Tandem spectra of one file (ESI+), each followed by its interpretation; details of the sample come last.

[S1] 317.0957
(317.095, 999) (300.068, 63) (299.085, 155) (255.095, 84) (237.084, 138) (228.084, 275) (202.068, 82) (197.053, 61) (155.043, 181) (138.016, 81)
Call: Ion C10H18N2NaO8+, likely [M+Na]+ of C10H18N2O8; structure open. Estimated probability 0.97. RT 0.6 min.
Assigned peaks: 138.016: C4H5NNaO3+ | 155.043: C4H8N2NaO3+ | 197.053: C6H10N2NaO4+ | 202.068: C6H13NNaO5+ | 228.084: C8H15NNaO5+ (loss of C2H3NO3) | 237.084: C9H14N2NaO4+ (loss of CH4O4) | 255.095: C9H16N2NaO5+ (loss of CH2O3) | 299.085: C10H16N2NaO7+ (loss of H2O) | 300.068: C10H15NNaO8+ (loss of NH3) | 317.095: C10H18N2NaO8+ precursor
Ranked candidates for C10H18N2O8 [M+Na]+: NC(=O)CC(NC(C=O)C(O)C(O)C(O)CO)C(=O)O (in silico) 0.08 | NC(=O)CC(NC1OC(CO)C(O)C(O)C1O)C(=O)O 0.07 | NC(=O)CC(NCC1(O)OCC(O)C(O)C1O)C(=O)O 0.05 | NC(=O)CC(NC1C(O)OC(CO)C(O)C1O)C(=O)O (in silico) 0.04 | none of these 0.76

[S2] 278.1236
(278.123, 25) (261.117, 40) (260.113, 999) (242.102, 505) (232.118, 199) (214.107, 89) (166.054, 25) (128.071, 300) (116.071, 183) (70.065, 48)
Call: Ion C11H20NO7+, likely [M+H]+ of C11H19NO7; structure open. Estimated probability 0.99. RT 0.8 min.
Assigned peaks: 70.065: C4H8N+ | 116.071: C5H10NO2+ | 128.071: C6H10NO2+ | 214.107: C10H16NO4+ (loss of CH2O2 + H2O) | 232.118: C10H18NO5+ (loss of CH2O2) | 242.102: C11H16NO5+ (loss of 2 H2O) | 260.113: C11H18NO6+ (loss of H2O) | 278.123: C11H20NO7+ precursor
Ranked candidates for C11H19NO7 [M+H]+: N-(1-Deoxy-1-fructosyl)proline, O=C(O)C1CCCN1CC1(O)OC(CO)C(O)C1O 0.27 | O=C(O)C1CCCN1CC1(O)OCC(O)C(O)C1O 0.16 | O=C(OCC1OC(O)C(O)C(O)C1O)C1CCCN1 0.04 | O=CC(O)C(O)C(O)C(O)CN1CCCC1C(=O)O (in silico) 0.04 | none of these 0.49

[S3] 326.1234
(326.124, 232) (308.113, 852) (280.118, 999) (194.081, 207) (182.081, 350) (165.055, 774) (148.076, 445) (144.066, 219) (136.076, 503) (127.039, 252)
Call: The ion is C15H20NO7+. Likely class: Carboxylic acids and derivatives. Estimated probability 1.00. RT 1.0 min.
Assigned peaks: 127.039: C6H7O3+ | 136.076: C8H10NO+ | 144.066: C6H10NO3+ | 148.076: C9H10NO+ | 165.055: C9H9O3+ | 182.081: C9H12NO3+ | 194.081: C10H12NO3+ | 280.118: C14H18NO5+ (loss of CH2O2) | 308.113: C15H18NO6+ (loss of H2O) | 326.124: C15H20NO7+ precursor

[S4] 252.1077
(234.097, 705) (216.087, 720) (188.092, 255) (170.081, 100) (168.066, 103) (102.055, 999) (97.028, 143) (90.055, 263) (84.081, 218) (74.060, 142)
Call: The ion is C9H18NO7+. Estimated probability 1.00. RT 0.6 min.
Assigned peaks: 74.060: C3H8NO+ | 84.081: C5H10N+ | 90.055: C3H8NO2+ | 97.028: C5H5O2+ | 102.055: C4H8NO2+ | 168.066: C8H10NO3+ (loss of CH8O4) | 170.081: C8H12NO3+ (loss of CH6O4) | 188.092: C8H14NO4+ (loss of CH2O2 + H2O) | 216.087: C9H14NO5+ (loss of 2 H2O) | 234.097: C9H16NO6+ (loss of H2O)

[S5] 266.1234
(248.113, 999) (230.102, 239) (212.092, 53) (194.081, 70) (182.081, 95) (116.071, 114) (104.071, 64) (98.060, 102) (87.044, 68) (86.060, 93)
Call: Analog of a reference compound (O=CC(NCC(O)CO)C(O)C(O)C(O)CO); mass difference +12.0000, +C. Ion C10H20NO7+, neutral C10H19NO7. The scaffold is a hypothesis. RT 0.6 min.
Assigned peaks: 86.060: C4H8NO+ | 98.060: C5H8NO+ | 104.071: C4H10NO2+ | 116.071: C5H10NO2+ | 182.081: C9H12NO3+ (loss of CH8O4) | 194.081: C10H12NO3+ (loss of H8O4) | 212.092: C10H14NO4+ (loss of 3 H2O) | 230.102: C10H16NO5+ (loss of 2 H2O) | 248.113: C10H18NO6+ (loss of H2O)

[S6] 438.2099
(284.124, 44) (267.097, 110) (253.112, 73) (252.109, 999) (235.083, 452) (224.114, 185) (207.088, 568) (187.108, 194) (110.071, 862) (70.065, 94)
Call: Ion C18H28N7O6+, likely [M+H]+ of C18H27N7O6; structure open. Likely class: Polypeptides. Estimated probability 1.00. RT 1.2 min.
Assigned peaks: 70.065: C4H8N+ | 110.071: C5H8N3+ | 187.108: C8H15N2O3+ | 207.088: C9H11N4O2+ | 224.114: C9H14N5O2+ | 235.083: C10H11N4O3+ | 252.109: C10H14N5O3+ | 267.097: C12H15N2O5+ | 284.124: C12H18N3O5+
Ranked candidates for C18H27N7O6 [M+H]+: CC(NC(=O)C1CCCN1C(=O)C(CC(N)=O)NC(=O)C(N)Cc1cnc[nH]1)C(=O)O (in silico) 0.22 | none of these 0.78

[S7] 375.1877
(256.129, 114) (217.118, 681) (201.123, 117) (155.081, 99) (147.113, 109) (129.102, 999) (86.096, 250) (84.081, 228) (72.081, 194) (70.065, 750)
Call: Ion C15H27N4O7+, likely [M+H]+ of C15H26N4O7; structure open. Estimated probability 0.97. RT 0.7 min.
Assigned peaks: 70.065: C4H8N+ | 72.081: C4H10N+ | 84.081: C5H10N+ | 86.096: C5H12N+ | 129.102: C6H13N2O+ | 147.113: C6H15N2O2+ | 155.081: C7H11N2O2+ | 201.123: C9H17N2O3+ | 217.118: C9H17N2O4+ | 256.129: C11H18N3O4+

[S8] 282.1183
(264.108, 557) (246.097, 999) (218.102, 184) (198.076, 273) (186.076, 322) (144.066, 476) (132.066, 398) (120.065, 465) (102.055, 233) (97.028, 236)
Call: Ion C10H20NO8+, likely [M+H]+ of C10H19NO8; structure open. Estimated probability 0.99. RT 0.6 min.
Assigned peaks: 97.028: C5H5O2+ | 102.055: C4H8NO2+ | 120.065: C4H10NO3+ | 132.066: C5H10NO3+ | 144.066: C6H10NO3+ | 186.076: C8H12NO4+ (loss of C2H8O4) | 198.076: C9H12NO4+ (loss of CH8O4) | 218.102: C9H16NO5+ (loss of CH2O2 + H2O) | 246.097: C10H16NO6+ (loss of 2 H2O) | 264.108: C10H18NO7+ (loss of H2O)
Ranked candidates for C10H19NO8 [M+H]+: CC(O)C(NCC1(O)OCC(O)C(O)C1O)C(=O)O 0.09 | CC(O)C(NCC(=O)C(O)C(O)C(O)CO)C(=O)O 0.06 | CC(O)C(NC(C=O)C(O)C(O)C(O)CO)C(=O)O (in silico) 0.06 | N-(1-Deoxy-1-fructosyl)threonine, CC(O)C(NCC1(O)OC(CO)C(O)C1O)C(=O)O 0.04 | none of these 0.75

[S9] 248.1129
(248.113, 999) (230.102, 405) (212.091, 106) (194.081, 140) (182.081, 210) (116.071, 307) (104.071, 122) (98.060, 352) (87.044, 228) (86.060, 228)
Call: The ion is C10H18NO6+. Estimated probability 1.00. RT 0.6 min.
Assigned peaks: 86.060: C4H8NO+ | 87.044: C4H7O2+ | 98.060: C5H8NO+ | 104.071: C4H10NO2+ | 116.071: C5H10NO2+ | 182.081: C9H12NO3+ (loss of CH6O3) | 194.081: C10H12NO3+ (loss of 3 H2O) | 212.091: C10H14NO4+ (loss of 2 H2O) | 230.102: C10H16NO5+ (loss of H2O) | 248.113: C10H18NO6+ precursor

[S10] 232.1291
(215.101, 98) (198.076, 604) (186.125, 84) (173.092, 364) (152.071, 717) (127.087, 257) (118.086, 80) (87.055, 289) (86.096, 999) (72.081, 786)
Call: Ion C9H18N3O4+, likely [M+H]+ of C9H17N3O4; structure open. Estimated probability 0.99. RT 0.9 min.
Assigned peaks: 72.081: C4H10N+ | 86.096: C5H12N+ | 87.055: C3H7N2O+ | 118.086: C5H12NO2+ | 127.087: C6H11N2O+ | 152.071: C8H10NO2+ (loss of CH8N2O2) | 173.092: C7H13N2O3+ (loss of C2H5NO)
Ranked candidates for C9H17N3O4 [M+H]+: Asn-Val, CC(C)C(NC(=O)C(N)CC(N)=O)C(=O)O 0.32 | none of these 0.68

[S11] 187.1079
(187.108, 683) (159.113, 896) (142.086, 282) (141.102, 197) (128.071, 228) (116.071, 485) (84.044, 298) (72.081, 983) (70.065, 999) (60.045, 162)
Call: The ion is C8H15N2O3+. Estimated probability 0.99. RT 0.8 min.
Assigned peaks: 60.045: C2H6NO+ | 70.065: C4H8N+ | 72.081: C4H10N+ | 84.044: C4H6NO+ | 116.071: C5H10NO2+ (loss of C3H5NO) | 128.071: C6H10NO2+ (loss of C2H5NO) | 141.102: C7H13N2O+ (loss of CH2O2) | 142.086: C7H12NO2+ (loss of CH3NO) | 159.113: C7H15N2O2+ (loss of CO) | 187.108: C8H15N2O3+ precursor

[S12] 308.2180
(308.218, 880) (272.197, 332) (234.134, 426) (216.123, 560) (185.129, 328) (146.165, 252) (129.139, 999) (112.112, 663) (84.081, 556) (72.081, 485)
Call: Ion C13H30N3O5+, likely [M+H]+ of C13H29N3O5; structure open. Likely class: Organooxygen compounds. Estimated probability 0.95. RT 0.5 min.
Assigned peaks: 72.081: C4H10N+ | 84.081: C5H10N+ | 112.112: C7H14N+ | 129.139: C7H17N2+ | 146.165: C7H20N3+ | 216.123: C10H18NO4+ (loss of C3H12N2O) | 234.134: C10H20NO5+ (loss of C3H10N2) | 272.197: C13H26N3O3+ (loss of 2 H2O) | 308.218: C13H30N3O5+ precursor

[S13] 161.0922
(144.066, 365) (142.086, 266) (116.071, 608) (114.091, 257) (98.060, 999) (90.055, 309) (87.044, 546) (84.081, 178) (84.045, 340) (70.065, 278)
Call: Ion C6H13N2O3+, likely [M+H]+ of C6H12N2O3; structure open. Likely class: Carboxylic acids and derivatives. Estimated probability 0.88. RT 0.7 min.
Assigned peaks: 70.065: C4H8N+ (loss of C2H5NO3) | 84.045: C4H6NO+ (loss of C2H7NO2) | 84.081: C5H10N+ (loss of CH3NO3) | 87.044: C4H7O2+ (loss of C2H6N2O) | 90.055: C3H8NO2+ (loss of C3H5NO) | 98.060: C5H8NO+ (loss of CH5NO2) | 116.071: C5H10NO2+ (loss of CH3NO) | 144.066: C6H10NO3+ (loss of NH3)

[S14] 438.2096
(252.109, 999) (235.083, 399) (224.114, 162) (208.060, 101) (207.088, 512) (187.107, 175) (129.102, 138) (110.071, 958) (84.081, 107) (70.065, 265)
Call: Ion C18H28N7O6+, likely [M+H]+ of C18H27N7O6; structure open. Estimated probability 0.97. RT 0.7 min.
Assigned peaks: 70.065: C4H8N+ | 84.081: C5H10N+ | 110.071: C5H8N3+ | 129.102: C6H13N2O+ | 187.107: C8H15N2O3+ | 207.088: C9H11N4O2+ | 208.060: C10H10NO4+ | 224.114: C9H14N5O2+ | 235.083: C10H11N4O3+ | 252.109: C10H14N5O3+
Ranked candidates for C18H27N7O6 [M+H]+: CC(NC(=O)C1CCCN1C(=O)C(CC(N)=O)NC(=O)C(N)Cc1cnc[nH]1)C(=O)O (in silico) 0.22 | none of these 0.78

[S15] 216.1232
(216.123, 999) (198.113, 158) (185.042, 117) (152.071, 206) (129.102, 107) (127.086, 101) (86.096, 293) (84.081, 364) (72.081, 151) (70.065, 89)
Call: The ion is C10H18NO4+. Estimated probability 0.99. RT 0.9 min.
Assigned peaks: 70.065: C4H8N+ | 72.081: C4H10N+ | 84.081: C5H10N+ | 86.096: C5H12N+ | 152.071: C8H10NO2+ (loss of C2H8O2) | 198.113: C10H16NO3+ (loss of H2O) | 216.123: C10H18NO4+ precursor

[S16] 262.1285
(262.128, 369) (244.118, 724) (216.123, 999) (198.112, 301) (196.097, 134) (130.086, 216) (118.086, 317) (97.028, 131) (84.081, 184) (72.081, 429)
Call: The ion is C11H20NO6+. Estimated probability 1.00. RT 1.0 min.
Assigned peaks: 72.081: C4H10N+ | 84.081: C5H10N+ | 97.028: C5H5O2+ | 118.086: C5H12NO2+ | 130.086: C6H12NO2+ | 196.097: C10H14NO3+ (loss of CH6O3) | 198.112: C10H16NO3+ (loss of CH2O2 + H2O) | 216.123: C10H18NO4+ (loss of CH2O2) | 244.118: C11H18NO5+ (loss of H2O) | 262.128: C11H20NO6+ precursor

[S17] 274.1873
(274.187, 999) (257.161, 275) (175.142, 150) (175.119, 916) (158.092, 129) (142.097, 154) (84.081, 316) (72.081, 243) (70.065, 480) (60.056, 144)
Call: Ion C11H24N5O3+, likely [M+H]+ of C11H23N5O3; structure open. Estimated probability 0.97. RT 0.7 min.
Assigned peaks: 70.065: C4H8N+ | 72.081: C4H10N+ | 84.081: C5H10N+ | 142.097: C6H12N3O+ | 158.092: C6H12N3O2+ | 175.119: C6H15N4O2+ (loss of C5H9NO) | 257.161: C11H21N4O3+ (loss of NH3) | 274.187: C11H24N5O3+ precursor

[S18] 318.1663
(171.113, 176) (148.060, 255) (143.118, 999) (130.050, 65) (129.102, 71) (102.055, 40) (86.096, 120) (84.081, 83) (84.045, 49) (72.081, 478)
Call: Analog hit: Leu-Glu | CC(C)CC(N)C(=O)NC(CCC(=O)O)C(=O)O | [M+H]+ | delta +57.0215 | +C2H3NO. Formula C13H23N3O6, [M+H]+. The scaffold is a hypothesis. RT 0.8 min.
Assigned peaks: 72.081: C4H10N+ | 84.045: C4H6NO+ | 84.081: C5H10N+ | 86.096: C5H12N+ | 102.055: C4H8NO2+ | 129.102: C6H13N2O+ | 130.050: C5H8NO3+ | 143.118: C7H15N2O+ | 148.060: C5H10NO4+ | 171.113: C8H15N2O2+

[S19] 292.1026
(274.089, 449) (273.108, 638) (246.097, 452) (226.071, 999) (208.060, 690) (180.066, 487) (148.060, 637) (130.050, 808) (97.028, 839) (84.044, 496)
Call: The ion is C11H18NO8+. Estimated probability 1.00. RT 0.7 min.
Assigned peaks: 84.044: C4H6NO+ | 97.028: C5H5O2+ | 130.050: C5H8NO3+ | 148.060: C5H10NO4+ | 180.066: C9H10NO3+ | 208.060: C10H10NO4+ (loss of CH8O4) | 226.071: C10H12NO5+ (loss of CH6O3) | 246.097: C10H16NO6+ (loss of CH2O2)

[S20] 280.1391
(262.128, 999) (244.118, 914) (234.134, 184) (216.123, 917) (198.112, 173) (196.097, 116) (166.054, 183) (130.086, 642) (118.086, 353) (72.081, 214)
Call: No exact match. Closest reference: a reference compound, CC(C)(C)C(N)C(=O)OCC(=O)C(O)C(O)C(O)CO ([M+H]+ 294.1547), shifted by -14.0157 (-CH2). Ion C11H22NO7+, neutral C11H21NO7. The formula is firmer than the structure. RT 1.0 min.
Assigned peaks: 72.081: C4H10N+ | 118.086: C5H12NO2+ | 130.086: C6H12NO2+ | 196.097: C10H14NO3+ (loss of CH8O4) | 198.112: C10H16NO3+ (loss of CH6O4) | 216.123: C10H18NO4+ (loss of CH2O2 + H2O) | 234.134: C10H20NO5+ (loss of CH2O2) | 244.118: C11H18NO5+ (loss of 2 H2O) | 262.128: C11H20NO6+ (loss of H2O)

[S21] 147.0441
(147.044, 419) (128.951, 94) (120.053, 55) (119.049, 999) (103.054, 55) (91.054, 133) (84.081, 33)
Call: The ion is C9H7O2+. Possibly formed in the source. Estimated probability 1.00. RT 1.0 min.
Assigned peaks: 91.054: C7H7+ (loss of C2O2) | 103.054: C8H7+ (loss of CO2) | 119.049: C8H7O+ (loss of CO) | 147.044: C9H7O2+ precursor

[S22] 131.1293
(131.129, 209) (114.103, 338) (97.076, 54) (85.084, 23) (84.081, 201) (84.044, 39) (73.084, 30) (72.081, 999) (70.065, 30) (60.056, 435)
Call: Agmatine, C5H14N4, [M+H]+, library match (level 2). SMILES N=C(N)NCCCCN. RT 0.6 min.
Assigned peaks: 72.081: C4H10N+ (loss of CH5N3) | 114.103: C5H12N3+ (loss of NH3) | 131.129: C5H15N4+ precursor

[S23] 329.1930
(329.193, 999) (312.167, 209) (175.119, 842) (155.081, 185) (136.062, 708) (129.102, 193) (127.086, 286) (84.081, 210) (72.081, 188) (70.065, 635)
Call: Ion C13H25N6O4+, likely [M+H]+ of C13H24N6O4; structure open. Estimated probability 0.93. RT 0.7 min.
Assigned peaks: 70.065: C4H8N+ | 72.081: C4H10N+ | 84.081: C5H10N+ | 127.086: C6H11N2O+ | 129.102: C6H13N2O+ | 136.062: C5H6N5+ | 155.081: C7H11N2O2+ | 175.119: C6H15N4O2+ | 312.167: C13H22N5O4+ (loss of NH3) | 329.193: C13H25N6O4+ precursor
Ranked candidates for C13H24N6O4 [M+H]+: H-Gly-Pro-Arg-OH, NCC(=O)N1CCCC1C(=O)NC(CCCN=C(N)N)C(=O)O 0.24 | prolylglycylarginine, NC(N)=NCCCC(NC(=O)CNC(=O)C1CCCN1)C(=O)O 0.04 | none of these 0.72

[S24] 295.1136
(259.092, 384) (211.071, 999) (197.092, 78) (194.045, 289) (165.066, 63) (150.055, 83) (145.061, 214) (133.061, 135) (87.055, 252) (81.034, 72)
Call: Ion C10H19N2O8+, likely [M+H]+ of C10H18N2O8; structure open. Likely class: Carboxylic acids and derivatives. Estimated probability 0.99. RT 0.6 min.
Assigned peaks: 81.034: C5H5O+ | 87.055: C3H7N2O+ | 133.061: C4H9N2O3+ | 145.061: C5H9N2O3+ | 150.055: C8H8NO2+ | 165.066: C8H9N2O2+ | 194.045: C9H8NO4+ | 197.092: C9H13N2O3+ (loss of CH6O5) | 211.071: C9H11N2O4+ (loss of CH8O4) | 259.092: C10H15N2O6+ (loss of 2 H2O)
Ranked candidates for C10H18N2O8 [M+H]+: Fructose-asparagine, NC(=O)CC(NCC(=O)C(O)C(O)C(O)CO)C(=O)O 0.31 | NC(=O)CC(NCC1(O)OCC(O)C(O)C1O)C(=O)O 0.04 | NC(=O)CC(NC(C=O)C(O)C(O)C(O)CO)C(=O)O (in silico) 0.04 | none of these 0.61

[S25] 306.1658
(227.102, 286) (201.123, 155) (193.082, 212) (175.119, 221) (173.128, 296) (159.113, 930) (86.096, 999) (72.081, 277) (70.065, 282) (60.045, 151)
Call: Ion C12H24N3O6+, likely [M+H]+ of C12H23N3O6; structure open. Estimated probability 0.93. RT 0.9 min.
Assigned peaks: 60.045: C2H6NO+ | 70.065: C4H8N+ | 72.081: C4H10N+ | 86.096: C5H12N+ | 159.113: C7H15N2O2+ | 173.128: C8H17N2O2+ | 193.082: C6H13N2O5+ | 201.123: C9H17N2O3+ | 227.102: C10H15N2O4+ (loss of C2H9NO2)
Ranked candidates for C12H23N3O6 [M+H]+: Leu-Ser-Ser, CC(C)CC(N)C(=O)NC(CO)C(=O)NC(CO)C(=O)O 0.39 | Ile-Ser-Ser, CCC(C)C(N)C(=O)NC(CO)C(=O)NC(CO)C(=O)O 0.08 | none of these 0.53

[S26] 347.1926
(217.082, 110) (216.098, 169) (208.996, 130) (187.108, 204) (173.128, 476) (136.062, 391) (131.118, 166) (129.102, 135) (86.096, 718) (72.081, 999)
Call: Ion C14H27N4O6+, likely [M+H]+ of C14H26N4O6; structure open. Estimated probability 0.99. RT 0.8 min.
Assigned peaks: 72.081: C4H10N+ | 86.096: C5H12N+ | 129.102: C6H13N2O+ | 131.118: C6H15N2O+ | 173.128: C8H17N2O2+ | 187.108: C8H15N2O3+ | 216.098: C8H14N3O4+ | 217.082: C8H13N2O5+
Ranked candidates for C14H26N4O6 [M+H]+: Leu-Gln-Ser, CC(C)CC(N)C(=O)NC(CCC(N)=O)C(=O)NC(CO)C(=O)O 0.10 | Ile-Gln-Ser, CCC(C)C(N)C(=O)NC(CCC(N)=O)C(=O)NC(CO)C(=O)O 0.04 | none of these 0.86

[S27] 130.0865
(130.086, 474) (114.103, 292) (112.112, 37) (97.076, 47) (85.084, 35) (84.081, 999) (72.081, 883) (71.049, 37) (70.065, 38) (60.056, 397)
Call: The ion is C6H12NO2+. Possibly formed in the source. Estimated probability 1.00. RT 0.6 min.
Assigned peaks: 72.081: C4H10N+ (loss of C2H2O2) | 84.081: C5H10N+ (loss of CH2O2) | 130.086: C6H12NO2+ precursor

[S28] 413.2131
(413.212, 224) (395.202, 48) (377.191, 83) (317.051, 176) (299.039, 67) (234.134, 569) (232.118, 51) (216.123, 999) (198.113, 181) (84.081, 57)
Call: Ion C16H33N2O10+, likely [M+H]+ of C16H32N2O10; structure open. Estimated probability 0.94. RT 0.5 min.
Assigned peaks: 84.081: C5H10N+ | 198.113: C10H16NO3+ | 216.123: C10H18NO4+ | 232.118: C10H18NO5+ | 234.134: C10H20NO5+ | 377.191: C16H29N2O8+ (loss of 2 H2O) | 395.202: C16H31N2O9+ (loss of H2O) | 413.212: C16H33N2O10+ precursor
Ranked candidates for C16H32N2O10 [M+H]+: O=C(CNCCCCNCC(=O)C(O)C(O)C(O)CO)C(O)C(O)C(O)CO (in silico) 0.06 | OC1COC(O)(CNCCCCNCC2(O)OCC(O)C(O)C2O)C(O)C1O (in silico) 0.05 | none of these 0.89

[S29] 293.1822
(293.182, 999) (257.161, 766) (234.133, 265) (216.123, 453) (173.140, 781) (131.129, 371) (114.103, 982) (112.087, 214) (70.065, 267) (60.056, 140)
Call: Ion C11H25N4O5+, likely [M+H]+ of C11H24N4O5; structure open. Estimated probability 0.99. RT 0.6 min.
Assigned peaks: 70.065: C4H8N+ | 112.087: C5H10N3+ | 114.103: C5H12N3+ | 131.129: C5H15N4+ | 173.140: C7H17N4O+ | 216.123: C10H18NO4+ (loss of CH7N3O) | 234.133: C10H20NO5+ (loss of CH5N3) | 257.161: C11H21N4O3+ (loss of 2 H2O) | 293.182: C11H25N4O5+ precursor
Ranked candidates for C11H24N4O5 [M+H]+: NC(N)=NCCCCNCC(=O)C(O)C(O)C(O)CO (in silico) 0.10 | NC(N)=NCCCCNC(C=O)C(O)C(O)C(O)CO (in silico) 0.05 | NC(N)=NCCCCNCC1(O)OCC(O)C(O)C1O (in silico) 0.03 | none of these 0.82

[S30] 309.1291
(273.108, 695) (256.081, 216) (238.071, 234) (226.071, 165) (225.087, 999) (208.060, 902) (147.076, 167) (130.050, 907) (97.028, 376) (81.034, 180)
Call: Ion C11H21N2O8+, likely [M+H]+ of C11H20N2O8; structure open. Estimated probability 1.00. RT 0.6 min.
Assigned peaks: 81.034: C5H5O+ | 97.028: C5H5O2+ | 130.050: C5H8NO3+ | 147.076: C5H11N2O3+ | 208.060: C10H10NO4+ | 225.087: C10H13N2O4+ (loss of CH8O4) | 226.071: C10H12NO5+ (loss of CH9NO3) | 238.071: C11H12NO5+ (loss of H9NO3) | 256.081: C11H14NO6+ (loss of 2 H2O + NH3) | 273.108: C11H17N2O6+ (loss of 2 H2O)
Ranked candidates for C11H20N2O8 [M+H]+: NC(=O)CCC(NCC(=O)C(O)C(O)C(O)CO)C(=O)O 0.45 | NC(=O)CCC(NC(C=O)C(O)C(O)C(O)CO)C(=O)O (in silico) 0.03 | none of these 0.52

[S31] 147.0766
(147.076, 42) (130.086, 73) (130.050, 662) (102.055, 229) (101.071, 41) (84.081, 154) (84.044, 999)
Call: C5H10N2O3, seen as [M+H]+. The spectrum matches Glutamine, NC(=O)CCC(N)C(=O)O (MSI level 2). Regioisomers cannot be ruled out by MS2. Possibly an in-source product of S30. RT 0.6 min.
Assigned peaks: 84.044: C4H6NO+ (loss of CH5NO2) | 101.071: C4H9N2O+ (loss of CH2O2) | 102.055: C4H8NO2+ (loss of CH3NO) | 130.050: C5H8NO3+ (loss of NH3) | 147.076: C5H11N2O3+ precursor

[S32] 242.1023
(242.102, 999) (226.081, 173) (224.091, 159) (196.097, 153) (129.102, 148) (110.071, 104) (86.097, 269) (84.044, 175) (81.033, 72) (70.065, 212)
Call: Ion formula probably C11H16NO5+. Estimated probability 0.79. RT 0.8 min.
Assigned peaks: 70.065: C4H8N+ | 81.033: C5H5O+ | 84.044: C4H6NO+ | 86.097: C5H12N+ | 196.097: C10H14NO3+ (loss of CH2O2) | 224.091: C11H14NO4+ (loss of H2O) | 242.102: C11H16NO5+ precursor

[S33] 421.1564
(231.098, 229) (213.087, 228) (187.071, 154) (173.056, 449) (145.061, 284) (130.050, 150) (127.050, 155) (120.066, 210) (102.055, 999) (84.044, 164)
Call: Ion C15H25N4O10+, likely [M+H]+ of C15H24N4O10; structure open. Estimated probability 1.00. RT 0.9 min.
Assigned peaks: 84.044: C4H6NO+ | 102.055: C4H8NO2+ | 120.066: C4H10NO3+ | 127.050: C5H7N2O2+ | 130.050: C5H8NO3+ | 145.061: C5H9N2O3+ | 173.056: C6H9N2O4+ | 187.071: C7H11N2O4+ | 213.087: C9H13N2O4+ | 231.098: C9H15N2O5+
Ranked candidates for C15H24N4O10 [M+H]+: CC(O)C(NC(=O)C(CCC(=O)O)NC(=O)CNC(=O)C(N)CC(=O)O)C(=O)O (in silico) 0.17 | none of these 0.83

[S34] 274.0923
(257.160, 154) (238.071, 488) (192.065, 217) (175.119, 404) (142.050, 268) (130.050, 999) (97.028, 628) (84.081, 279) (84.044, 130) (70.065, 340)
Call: The ion is C11H16NO7+. Estimated probability 0.92. RT 0.7 min.
Assigned peaks: 70.065: C4H8N+ | 84.044: C4H6NO+ | 84.081: C5H10N+ | 97.028: C5H5O2+ | 130.050: C5H8NO3+ | 142.050: C6H8NO3+ | 192.065: C10H10NO3+ (loss of CH6O4) | 238.071: C11H12NO5+ (loss of 2 H2O)

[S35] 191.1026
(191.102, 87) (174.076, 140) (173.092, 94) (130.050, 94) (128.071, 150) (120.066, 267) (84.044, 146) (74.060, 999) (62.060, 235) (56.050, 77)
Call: Ion C7H15N2O4+, likely [M+H]+ of C7H14N2O4; structure open. Estimated probability 0.94. RT 0.7 min.
Assigned peaks: 56.050: C3H6N+ | 62.060: C2H8NO+ | 74.060: C3H8NO+ | 84.044: C4H6NO+ | 120.066: C4H10NO3+ (loss of C3H5NO) | 128.071: C6H10NO2+ (loss of CH5NO2) | 130.050: C5H8NO3+ (loss of C2H7NO) | 173.092: C7H13N2O3+ (loss of H2O) | 174.076: C7H12NO4+ (loss of NH3) | 191.102: C7H15N2O4+ precursor

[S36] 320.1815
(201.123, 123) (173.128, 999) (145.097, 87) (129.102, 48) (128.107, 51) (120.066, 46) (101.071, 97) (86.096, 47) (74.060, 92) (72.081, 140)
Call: Ion C13H26N3O6+, likely [M+H]+ of C13H25N3O6; structure open. Estimated probability 0.98. RT 0.9 min.
Assigned peaks: 72.081: C4H10N+ | 74.060: C3H8NO+ | 86.096: C5H12N+ | 101.071: C4H9N2O+ | 120.066: C4H10NO3+ | 128.107: C7H14NO+ | 129.102: C6H13N2O+ | 145.097: C6H13N2O2+ | 173.128: C8H17N2O2+ | 201.123: C9H17N2O3+
Ranked candidates for C13H25N3O6 [M+H]+: Thr-Val-Thr, CC(C)C(NC(=O)C(N)C(C)O)C(=O)NC(C(=O)O)C(C)O 0.46 | none of these 0.54

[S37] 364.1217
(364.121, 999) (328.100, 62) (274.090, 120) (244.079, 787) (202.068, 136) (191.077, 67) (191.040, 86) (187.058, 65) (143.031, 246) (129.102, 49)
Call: Ion C12H23NNaO10+, likely [M+Na]+ of C12H23NO10; structure open. Estimated probability 0.96. RT 0.6 min.
Assigned peaks: 143.031: C4H8NaO4+ | 187.058: C6H12NaO5+ | 202.068: C6H13NNaO5+ | 244.079: C8H15NNaO6+ | 274.090: C9H17NNaO7+ (loss of C3H6O3) | 364.121: C12H23NNaO10+ precursor

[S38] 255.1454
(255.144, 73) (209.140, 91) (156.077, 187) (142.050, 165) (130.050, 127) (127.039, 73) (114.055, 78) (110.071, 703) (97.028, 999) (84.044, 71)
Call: Ion C11H19N4O3+, likely [M+H]+ of C11H18N4O3; structure open. Likely class: Carboxylic acids and derivatives. Estimated probability 0.80. RT 0.7 min.
Assigned peaks: 84.044: C4H6NO+ | 97.028: C5H5O2+ | 110.071: C5H8N3+ | 114.055: C5H8NO2+ | 127.039: C6H7O3+ | 130.050: C5H8NO3+ | 142.050: C6H8NO3+ | 156.077: C6H10N3O2+ (loss of C5H9NO) | 209.140: C10H17N4O+ (loss of CH2O2) | 255.144: C11H19N4O3+ precursor

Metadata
Organism listed for the study: Mammalia
Mass spectrometer: Q Exactive
Method: LC-MS/MS, Q Exactive, DDA
Extract: 50% methanol
Material: in vitro digested food
Title: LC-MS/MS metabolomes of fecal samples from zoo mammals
Tags: Feces
Accession: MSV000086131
